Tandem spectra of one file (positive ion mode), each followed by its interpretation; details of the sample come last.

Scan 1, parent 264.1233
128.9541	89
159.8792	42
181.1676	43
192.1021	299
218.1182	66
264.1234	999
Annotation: Ion formula C14H18NO4+; adduct and structure open. tR 0.3 min.
Assigned peaks: 192.1021 C11H14NO2+ (loss of C3H4O2); 218.1182 C13H16NO2+ (loss of CH2O2); 264.1234 precursor

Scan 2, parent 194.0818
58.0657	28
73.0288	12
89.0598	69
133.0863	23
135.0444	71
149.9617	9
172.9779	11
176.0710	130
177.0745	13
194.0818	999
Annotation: Best ion formula, uncertain: C10H12NO3+. tR 0.6 min.
Assigned peaks: 58.0657 C3H8N+; 73.0288 C3H5O2+; 89.0598 C4H9O2+; 135.0444 C8H7O2+ (loss of C2H5NO); 176.0710 C10H10NO2+ (loss of H2O); 194.0818 precursor

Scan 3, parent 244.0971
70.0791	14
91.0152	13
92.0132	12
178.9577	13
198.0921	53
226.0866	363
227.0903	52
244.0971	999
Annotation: Likely formula C14H13NO3 ([M+H]+, ion C14H14NO3+). tR 1.1 min.
Assigned peaks: 198.0921 C13H12NO+ (loss of CH2O2); 226.0866 C14H12NO2+ (loss of H2O); 244.0971 precursor
Chance of each structure for C14H13NO3 [M+H]+: Pyrenoline B, Cc1cc2cc3c(c(O)c2cn1)C(=O)CCC3O (10%); O=C1C=C2C=CC(O)CC23c2ccoc2CCN13 (5%); none of these (85%)

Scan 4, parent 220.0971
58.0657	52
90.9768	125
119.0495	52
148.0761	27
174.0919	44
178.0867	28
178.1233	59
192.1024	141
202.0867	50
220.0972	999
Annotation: Ion formula C12H14NO3+; adduct and structure open. tR 1.3 min.
Assigned peaks: 58.0657 C3H8N+; 119.0495 C8H7O+; 148.0761 C9H10NO+ (loss of C3H4O2); 174.0919 C11H12NO+ (loss of CH2O2); 178.0867 C10H12NO2+ (loss of C2H2O); 192.1024 C11H14NO2+ (loss of CO); 202.0867 C12H12NO2+ (loss of H2O); 220.0972 precursor

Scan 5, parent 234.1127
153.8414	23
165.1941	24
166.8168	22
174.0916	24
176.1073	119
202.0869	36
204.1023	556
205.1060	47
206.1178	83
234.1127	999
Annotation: Likely formula C13H15NO3 ([M+H]+, ion C13H16NO3+). tR 1.6 min.
Assigned peaks: 174.0916 C11H12NO+ (loss of C2H4O2); 176.1073 C11H14NO+ (loss of C2H2O2); 202.0869 C12H12NO2+ (loss of CH4O); 204.1023 C12H14NO2+ (loss of CH2O); 206.1178 C12H16NO2+ (loss of CO); 234.1127 precursor

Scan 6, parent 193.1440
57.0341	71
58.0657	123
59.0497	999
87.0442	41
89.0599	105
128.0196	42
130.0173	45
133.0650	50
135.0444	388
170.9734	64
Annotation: Likely formula C9H20O4 ([M+H]+, ion C9H21O4+). Likely class: Organooxygen compounds. tR 2.2 min.
Assigned peaks: 57.0341 C3H5O+; 59.0497 C3H7O+; 87.0442 C4H7O2+; 89.0599 C4H9O2+
Chance of each structure for C9H20O4 [M+H]+: 2-[2-(2-hydroxypropoxy)propoxy]propan-1-ol, CC(O)COC(C)COC(C)CO (34%); 3-[3-(3-hydroxypropoxy)propoxy]propan-1-ol, OCCCOCCCOCCCO (28%); 1-[2-(2-hydroxypropoxy)propoxy]propan-2-ol, CC(O)COCC(C)OCC(C)O (5%); none of these (33%)

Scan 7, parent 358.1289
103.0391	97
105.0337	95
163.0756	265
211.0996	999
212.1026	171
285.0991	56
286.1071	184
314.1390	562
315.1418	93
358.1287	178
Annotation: Formula C19H19NO6 ([M+H]+), rings plus double bonds: 11. No structure assigned. tR 2.3 min.
Assigned peaks: 103.0391 C4H7O3+; 105.0337 C7H5O+; 163.0756 C10H11O2+; 211.0996 C14H13NO+•; 286.1071 C16H16NO4+ (loss of C3H4O2); 314.1390 C18H20NO4+ (loss of CO2); 358.1287 precursor

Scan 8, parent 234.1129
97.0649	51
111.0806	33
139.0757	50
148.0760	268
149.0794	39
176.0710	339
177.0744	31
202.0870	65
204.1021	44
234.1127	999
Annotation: Ion formula C13H16NO3+; adduct and structure open. tR 2.4 min.
Assigned peaks: 97.0649 C6H9O+; 111.0806 C7H11O+; 139.0757 C8H11O2+ (loss of C5H5NO); 148.0760 C9H10NO+ (loss of C4H6O2); 176.0710 C10H10NO2+ (loss of C3H6O); 202.0870 C12H12NO2+ (loss of CH4O); 204.1021 C12H14NO2+ (loss of CH2O); 234.1127 precursor

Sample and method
MS platform: Q Exactive
Run details: run type: pooled QC
Study: U19 T1000 Serum Untargeted Metabolomics
